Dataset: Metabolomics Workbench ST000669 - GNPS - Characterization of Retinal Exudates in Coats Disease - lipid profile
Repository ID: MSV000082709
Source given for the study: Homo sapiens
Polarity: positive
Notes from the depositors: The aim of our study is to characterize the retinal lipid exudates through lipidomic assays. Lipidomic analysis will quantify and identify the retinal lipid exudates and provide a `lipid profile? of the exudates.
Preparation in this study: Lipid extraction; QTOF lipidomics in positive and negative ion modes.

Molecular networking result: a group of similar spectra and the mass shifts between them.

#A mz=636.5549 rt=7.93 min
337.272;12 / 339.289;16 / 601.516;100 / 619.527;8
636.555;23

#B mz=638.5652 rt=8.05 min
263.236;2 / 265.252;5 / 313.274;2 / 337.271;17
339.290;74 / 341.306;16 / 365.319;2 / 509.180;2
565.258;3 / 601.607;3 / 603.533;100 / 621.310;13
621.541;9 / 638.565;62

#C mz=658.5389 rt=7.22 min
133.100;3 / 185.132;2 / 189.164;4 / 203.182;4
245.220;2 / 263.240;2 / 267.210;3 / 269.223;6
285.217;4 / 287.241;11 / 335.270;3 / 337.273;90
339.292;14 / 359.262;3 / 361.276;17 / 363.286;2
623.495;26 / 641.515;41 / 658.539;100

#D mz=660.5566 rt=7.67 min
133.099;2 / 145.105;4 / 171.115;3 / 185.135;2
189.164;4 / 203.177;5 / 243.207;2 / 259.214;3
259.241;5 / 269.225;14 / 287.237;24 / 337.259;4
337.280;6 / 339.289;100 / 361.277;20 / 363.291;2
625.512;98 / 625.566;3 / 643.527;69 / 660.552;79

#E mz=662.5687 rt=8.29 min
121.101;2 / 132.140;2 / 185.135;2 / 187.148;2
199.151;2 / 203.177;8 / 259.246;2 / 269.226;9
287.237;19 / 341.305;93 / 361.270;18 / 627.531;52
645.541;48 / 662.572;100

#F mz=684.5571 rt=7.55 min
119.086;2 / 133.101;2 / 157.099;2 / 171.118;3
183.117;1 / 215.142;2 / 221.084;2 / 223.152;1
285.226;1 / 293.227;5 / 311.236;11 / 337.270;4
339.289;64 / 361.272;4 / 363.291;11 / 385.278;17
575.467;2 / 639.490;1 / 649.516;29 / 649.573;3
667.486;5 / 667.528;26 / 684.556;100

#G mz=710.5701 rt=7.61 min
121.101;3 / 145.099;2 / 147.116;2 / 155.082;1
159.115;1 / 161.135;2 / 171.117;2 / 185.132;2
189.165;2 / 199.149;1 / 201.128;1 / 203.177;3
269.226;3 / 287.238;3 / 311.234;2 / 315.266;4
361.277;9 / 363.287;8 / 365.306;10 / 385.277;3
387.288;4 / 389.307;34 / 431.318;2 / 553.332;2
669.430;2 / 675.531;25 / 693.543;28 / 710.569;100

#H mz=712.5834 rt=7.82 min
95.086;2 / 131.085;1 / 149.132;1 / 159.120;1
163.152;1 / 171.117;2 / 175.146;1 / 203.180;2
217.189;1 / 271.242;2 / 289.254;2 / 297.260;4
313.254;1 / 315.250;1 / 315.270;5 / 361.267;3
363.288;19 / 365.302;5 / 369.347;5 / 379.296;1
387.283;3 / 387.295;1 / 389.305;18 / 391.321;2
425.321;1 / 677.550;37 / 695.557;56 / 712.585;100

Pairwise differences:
E vs D: delta m/z 2.012, +H2
D vs C: delta m/z 2.018, +H2
G vs D: delta m/z 50.013, +C4H2
F vs D: delta m/z 24.001, +C2
D vs A: delta m/z 24.002, +C2
H vs G: delta m/z 2.013, +H2
B vs A: delta m/z 2.010, +H2

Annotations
D: C41H74NO5+; most likely C41H70O5 as [M+NH4]+. No structure assigned. Class: Glycerolipids.
E: Head-group and chain ions give diacylglycerol: DG 18:0_20:4, C41H72O5, [M+NH4]+.
C: Composition C41H72NO5+; not identified further. Class: Glycerolipids. Estimated probability 1.00.
G: Composition C45H76NO5+; not identified further. Class: Glycerolipids.
F: C43H74NO5+; most likely C43H70O5 as [M+NH4]+. No structure assigned. Class: Glycerolipids. Estimated probability 0.95.
A: C39H74NO5+; most likely C39H70O5 as [M+NH4]+. No structure assigned. Class: Glycerolipids.
H: [M+NH4]+ of DG 20:3_22:4, C45H74O5 (rule-based lipid annotation).
B: DG 18:1_18:1, C39H72O5, [M+NH4]+; diacylglycerol by its class-specific fragments. Chain lengths come from the fragments; sn-positions and double-bond positions are open.
